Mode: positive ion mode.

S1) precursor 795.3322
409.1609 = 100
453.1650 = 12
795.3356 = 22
Composition C44H52NaO12+; not identified further. tR 33 s.
Annotated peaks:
  795.3356 C44H52NaO12+ (precursor)
  453.1650 C27H26NaO5+

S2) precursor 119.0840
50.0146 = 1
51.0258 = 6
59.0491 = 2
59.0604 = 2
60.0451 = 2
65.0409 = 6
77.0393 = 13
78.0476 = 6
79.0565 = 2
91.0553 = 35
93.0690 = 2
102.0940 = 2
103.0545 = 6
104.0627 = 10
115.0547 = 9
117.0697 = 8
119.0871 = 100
Composition C9H11+; not identified further. Class: Benzene and substituted derivatives. tR 37 s.
Annotated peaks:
  103.0545 C8H7+ (CH4 lost)
  93.0690 C7H9+ (C2H2 lost)
  91.0553 C7H7+ (C2H4 lost)
  77.0393 C6H5+ (C3H6 lost)

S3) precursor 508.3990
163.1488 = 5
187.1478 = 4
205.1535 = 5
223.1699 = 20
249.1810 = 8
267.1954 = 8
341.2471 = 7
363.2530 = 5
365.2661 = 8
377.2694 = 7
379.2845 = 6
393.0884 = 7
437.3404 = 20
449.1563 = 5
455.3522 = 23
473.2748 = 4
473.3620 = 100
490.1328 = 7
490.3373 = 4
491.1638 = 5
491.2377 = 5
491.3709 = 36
Likely formula C30H50O5 ([M+NH4]+, ion C30H54NO5+). tR 46 s.
Annotated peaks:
  491.3709 C30H51O5+ (NH3 lost)
  473.3620 C30H49O4+ (H2O + NH3 lost)
  455.3522 C30H47O3+ (2 H2O + NH3 lost)
  437.3404 C30H45O2+ (H9NO3 lost)
  379.2845 C23H39O4+ (C7H15NO lost)
  377.2694 C23H37O4+ (C7H17NO lost)
  365.2661 C22H37O4+ (C8H17NO lost)
  363.2530 C22H35O4+ (C8H19NO lost)
  267.1954 C16H27O3+
  223.1699 C14H23O2+
  187.1478 C14H19+
  163.1488 C12H19+

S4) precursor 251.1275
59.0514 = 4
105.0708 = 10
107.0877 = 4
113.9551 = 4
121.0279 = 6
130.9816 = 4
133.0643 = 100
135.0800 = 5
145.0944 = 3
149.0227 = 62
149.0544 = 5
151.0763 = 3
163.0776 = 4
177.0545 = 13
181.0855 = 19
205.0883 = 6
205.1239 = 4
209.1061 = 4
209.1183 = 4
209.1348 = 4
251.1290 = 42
Best ion formula, uncertain: C14H19O4+. Class: Benzene and substituted derivatives. tR 55 s.
Annotated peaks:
  251.1290 C14H19O4+ (precursor)
  209.1183 C12H17O3+ (C2H2O lost)
  205.1239 C13H17O2+ (CH2O2 lost)
  181.0855 C10H13O3+ (C4H6O lost)
  177.0545 C10H9O3+ (C4H10O lost)
  149.0227 C8H5O3+ (C6H14O lost)
  135.0800 C9H11O+ (C5H8O3 lost)
  133.0643 C9H9O+ (C5H10O3 lost)
  121.0279 C7H5O2+ (C7H14O2 lost)
  105.0708 C8H9+ (C6H10O4 lost)

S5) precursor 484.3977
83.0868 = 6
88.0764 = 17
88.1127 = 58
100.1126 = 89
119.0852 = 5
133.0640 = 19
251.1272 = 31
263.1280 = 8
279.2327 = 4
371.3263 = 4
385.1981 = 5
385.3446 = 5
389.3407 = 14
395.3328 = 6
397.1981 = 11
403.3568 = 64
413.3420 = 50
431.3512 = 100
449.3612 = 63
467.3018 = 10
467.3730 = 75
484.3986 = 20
Level 4: C28H54NO5+. tR 56 s.
Annotated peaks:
  484.3986 C28H54NO5+ (precursor)
  467.3730 C28H51O5+ (NH3 lost)
  449.3612 C28H49O4+ (H2O + NH3 lost)
  431.3512 C28H47O3+ (2 H2O + NH3 lost)
  413.3420 C28H45O2+ (H9NO3 lost)
  403.3568 C27H47O2+ (CH7NO3 lost)
  395.3328 C28H43O+ (H11NO4 lost)
  389.3407 C26H45O2+ (C2H9NO3 lost)
  385.3446 C27H45O+ (CH9NO4 lost)
  251.1272 C14H19O4+
  133.0640 C9H9O+
  119.0852 C9H11+
  83.0868 C6H11+

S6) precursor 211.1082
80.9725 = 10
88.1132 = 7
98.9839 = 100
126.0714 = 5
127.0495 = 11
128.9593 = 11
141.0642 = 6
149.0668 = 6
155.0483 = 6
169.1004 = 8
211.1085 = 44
Composition C8H20O4P+; not identified further. Class: Organic phosphoric acids and derivatives. Possibly formed in the source. tR 70 s.
Annotated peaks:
  211.1085 C8H20O4P+ (precursor)
  169.1004 C6H18O3P+ (C2H2O lost)
  155.0483 C4H12O4P+ (C4H8 lost)
  98.9839 H4O4P+ (C8H16 lost)
  80.9725 H2O3P+ (C8H18O lost)

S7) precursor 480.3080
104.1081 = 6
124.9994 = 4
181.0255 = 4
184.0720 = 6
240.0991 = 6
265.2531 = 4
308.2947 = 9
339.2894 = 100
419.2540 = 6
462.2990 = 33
Composition C23H47NO7P+; not identified further. tR 108 s.
Annotated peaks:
  462.2990 C23H45NO6P+ (H2O lost)
  419.2540 C21H40O6P+ (C2H7NO lost)
  339.2894 C21H39O3+ (C2H8NO4P lost)
  308.2947 C20H38NO+ (C3H9O6P lost)
  265.2531 C18H33O+
  240.0991 C8H19NO5P+
  184.0720 C5H15NO4P+
  181.0255 C5H10O5P+
  104.1081 C5H14NO+

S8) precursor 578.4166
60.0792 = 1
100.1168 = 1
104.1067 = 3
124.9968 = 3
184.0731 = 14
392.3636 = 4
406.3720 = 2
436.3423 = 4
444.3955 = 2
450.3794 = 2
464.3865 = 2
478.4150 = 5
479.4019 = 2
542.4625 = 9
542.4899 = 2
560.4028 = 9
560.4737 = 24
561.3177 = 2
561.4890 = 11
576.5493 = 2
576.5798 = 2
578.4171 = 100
[M+H]+ of LPC 22:1, C30H60NO7P (rule-based lipid annotation). tR 207 s.
Annotated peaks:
  578.4171 C30H61NO7P+ (precursor)
  464.3865 C25H55NO4P+ (C5H6O3 lost)
  184.0731 C5H15NO4P+
  104.1067 C5H14NO+

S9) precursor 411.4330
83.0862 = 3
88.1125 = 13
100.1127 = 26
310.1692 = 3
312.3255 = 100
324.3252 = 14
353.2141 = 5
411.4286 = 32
Composition C26H55N2O+; not identified further. tR 261 s.
Annotated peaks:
  411.4286 C26H55N2O+ (precursor)
  324.3252 C21H42NO+ (C5H13N lost)
  312.3255 C20H42NO+ (C6H13N lost)
  100.1127 C6H14N+
  88.1125 C5H14N+

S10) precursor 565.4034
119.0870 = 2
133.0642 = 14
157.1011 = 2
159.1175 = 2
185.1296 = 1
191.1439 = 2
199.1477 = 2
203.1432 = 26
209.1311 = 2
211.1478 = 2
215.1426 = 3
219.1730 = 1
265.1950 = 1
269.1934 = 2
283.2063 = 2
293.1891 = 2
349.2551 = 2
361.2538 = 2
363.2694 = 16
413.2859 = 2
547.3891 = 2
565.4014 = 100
Level 3: C40H52O2 | [M+H]+ | Canthaxanthin (Euglenanone) or isomer | CC(C=CC=C(C)C=CC1=C(C)C(=O)CCC1(C)C)=CC=CC=C(C)C=CC=C(C)C=CC1=C(C)C(=O)CCC1(C)C. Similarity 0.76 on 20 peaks. tR 314 s.
Annotated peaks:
  565.4014 C40H53O2+ (precursor)
  363.2694 C26H35O+
  215.1426 C15H19O+
  211.1478 C16H19+
  209.1311 C16H17+
  203.1432 C14H19O+
  199.1477 C15H19+
  191.1439 C13H19O+
  159.1175 C12H15+
  157.1011 C12H13+
  133.0642 C9H9O+
  119.0870 C9H11+

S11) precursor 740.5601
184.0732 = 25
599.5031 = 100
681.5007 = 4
Composition C42H79NO7P+; not identified further. tR 361 s.
Annotated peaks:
  599.5031 C39H67O4+ (C3H12NO3P lost)
  184.0732 C5H15NO4P+

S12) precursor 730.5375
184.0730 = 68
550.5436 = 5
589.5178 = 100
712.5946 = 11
Composition C40H77NO8P+; not identified further. Class: Glycerophospholipids. tR 401 s.
Annotated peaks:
  589.5178 C38H69O4+ (C2H8NO4P lost)
  184.0730 C5H15NO4P+

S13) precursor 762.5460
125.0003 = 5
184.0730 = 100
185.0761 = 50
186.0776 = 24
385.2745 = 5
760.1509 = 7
Level 3: PC O-36:7 | C44H76NO7P | [M+H]+. tR 404 s.
Annotated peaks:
  184.0730 C5H15NO4P+
  125.0003 C2H6O4P+

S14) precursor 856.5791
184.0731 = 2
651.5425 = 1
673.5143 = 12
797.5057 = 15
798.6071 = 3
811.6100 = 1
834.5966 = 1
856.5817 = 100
Likely formula C48H84NO8P ([M+Na]+, ion C48H84NNaO8P+). Class: Glycerophospholipids. tR 407 s.
Annotated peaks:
  856.5817 C48H84NNaO8P+ (precursor)
  797.5057 C45H75NaO8P+ (C3H9N lost)
  651.5425 C38H77NaO4P+

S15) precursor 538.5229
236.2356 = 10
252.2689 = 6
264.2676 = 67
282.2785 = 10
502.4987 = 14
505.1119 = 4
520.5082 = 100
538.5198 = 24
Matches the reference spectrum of Cer 18:1;O2/16:0: C34H67NO3, ion [M+H]+. (ceramide). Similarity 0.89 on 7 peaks. tR 408 s.
Annotated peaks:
  538.5198 C34H68NO3+ (precursor)
  520.5082 C34H66NO2+ (H2O lost)
  502.4987 C34H64NO+ (2 H2O lost)
  282.2785 C18H36NO+
  264.2676 C18H34N+
  252.2689 C17H34N+

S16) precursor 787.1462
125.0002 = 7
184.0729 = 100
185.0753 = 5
No annotation. tR 414 s.

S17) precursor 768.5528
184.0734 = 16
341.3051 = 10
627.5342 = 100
Composition C43H79NO8P+; not identified further. Class: Glycerophospholipids. tR 420 s.
Annotated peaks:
  627.5342 C41H71O4+ (C2H8NO4P lost)
  341.3051 C21H41O3+
  184.0734 C5H15NO4P+

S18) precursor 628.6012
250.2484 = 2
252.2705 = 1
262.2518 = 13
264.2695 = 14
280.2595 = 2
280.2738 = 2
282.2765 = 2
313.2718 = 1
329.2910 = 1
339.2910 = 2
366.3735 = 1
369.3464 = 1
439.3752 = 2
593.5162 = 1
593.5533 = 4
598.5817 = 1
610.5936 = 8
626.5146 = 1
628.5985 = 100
Composition C42H78NO2+; not identified further. tR 486 s.
Annotated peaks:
  628.5985 C42H78NO2+ (precursor)
  610.5936 C42H76NO+ (H2O lost)
  366.3735 C24H48NO+
  264.2695 C18H34N+
  262.2518 C18H32N+
  252.2705 C17H34N+

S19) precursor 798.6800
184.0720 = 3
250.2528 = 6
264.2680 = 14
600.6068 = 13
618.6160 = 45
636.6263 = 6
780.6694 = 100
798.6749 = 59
Ion C47H92NO8+; neutral C47H91NO8, RDBE 3; structure open. tR 486 s.
Annotated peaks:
  798.6749 C47H92NO8+ (precursor)
  780.6694 C47H90NO7+ (H2O lost)
  636.6263 C41H82NO3+ (C6H10O5 lost)
  618.6160 C41H80NO2+ (C6H12O6 lost)
  600.6068 C41H78NO+ (C6H14O7 lost)
  264.2680 C18H34N+
  250.2528 C17H32N+

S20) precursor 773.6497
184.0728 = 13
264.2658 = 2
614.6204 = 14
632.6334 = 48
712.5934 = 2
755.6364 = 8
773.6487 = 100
Composition C44H90N2O6P+; not identified further. Class: Organic phosphoric acids and derivatives. tR 496 s.
Annotated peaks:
  773.6487 C44H90N2O6P+ (precursor)
  632.6334 C42H82NO2+ (C2H8NO4P lost)
  614.6204 C42H80NO+ (C2H10NO5P lost)
  184.0728 C5H15NO4P+

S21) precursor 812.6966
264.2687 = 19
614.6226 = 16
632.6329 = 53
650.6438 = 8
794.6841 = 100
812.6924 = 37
Composition C48H94NO8+; not identified further. tR 499 s.
Annotated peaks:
  812.6924 C48H94NO8+ (precursor)
  794.6841 C48H92NO7+ (H2O lost)
  650.6438 C42H84NO3+ (C6H10O5 lost)
  632.6329 C42H82NO2+ (C6H12O6 lost)
  614.6226 C42H80NO+ (C6H14O7 lost)
  264.2687 C18H34N+

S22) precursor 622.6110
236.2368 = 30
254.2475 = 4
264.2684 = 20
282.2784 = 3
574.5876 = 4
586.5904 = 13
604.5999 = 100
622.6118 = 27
Composition C40H80NO3+; not identified further. tR 506 s.
Annotated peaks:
  622.6118 C40H80NO3+ (precursor)
  604.5999 C40H78NO2+ (H2O lost)
  586.5904 C40H76NO+ (2 H2O lost)
  264.2684 C18H34N+
  254.2475 C16H32NO+
  236.2368 C16H30N+

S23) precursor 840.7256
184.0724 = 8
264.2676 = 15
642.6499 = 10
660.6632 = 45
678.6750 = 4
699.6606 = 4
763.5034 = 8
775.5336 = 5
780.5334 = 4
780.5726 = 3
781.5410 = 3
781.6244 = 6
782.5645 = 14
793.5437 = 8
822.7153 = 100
Likely formula C50H97NO8 ([M+H]+, ion C50H98NO8+). Class: Sphingolipids. tR 525 s.
Annotated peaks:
  822.7153 C50H96NO7+ (H2O lost)
  699.6606 C47H87O3+ (C3H11NO5 lost)
  660.6632 C44H86NO2+ (C6H12O6 lost)
  642.6499 C44H84NO+ (C6H14O7 lost)
  264.2676 C18H34N+

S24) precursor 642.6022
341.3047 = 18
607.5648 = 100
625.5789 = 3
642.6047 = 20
Best ion formula, uncertain: C39H80NO5+. tR 527 s.
Annotated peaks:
  642.6047 C39H80NO5+ (precursor)
  607.5648 C39H75O4+ (H2O + NH3 lost)
  341.3047 C21H41O3+

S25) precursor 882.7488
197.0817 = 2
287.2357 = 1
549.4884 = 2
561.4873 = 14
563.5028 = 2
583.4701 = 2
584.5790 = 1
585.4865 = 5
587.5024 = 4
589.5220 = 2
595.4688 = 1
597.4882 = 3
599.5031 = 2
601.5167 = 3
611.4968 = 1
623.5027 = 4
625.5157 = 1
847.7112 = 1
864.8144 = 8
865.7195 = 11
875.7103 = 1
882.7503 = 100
Composition C56H100NO6+; not identified further. tR 596 s.
Annotated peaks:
  882.7503 C56H100NO6+ (precursor)
  847.7112 C56H95O5+ (H2O + NH3 lost)
  625.5157 C41H69O4+
  623.5027 C41H67O4+
  601.5167 C39H69O4+
  599.5031 C39H67O4+
  597.4882 C39H65O4+
  595.4688 C39H63O4+
  589.5220 C38H69O4+
  587.5024 C38H67O4+
  585.4865 C38H65O4+
  584.5790 C40H74NO+
  583.4701 C38H63O4+
  563.5028 C36H67O4+
  561.4873 C36H65O4+
  549.4884 C35H65O4+
  287.2357 C20H31O+
  197.0817 C10H13O4+

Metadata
Organism or sample type: Homo sapiens
Sample metadata: clinical group: healthy control; material: plasma; method: reversed-phase LC-MS, positive mode, QTOF; treatment: rest
Data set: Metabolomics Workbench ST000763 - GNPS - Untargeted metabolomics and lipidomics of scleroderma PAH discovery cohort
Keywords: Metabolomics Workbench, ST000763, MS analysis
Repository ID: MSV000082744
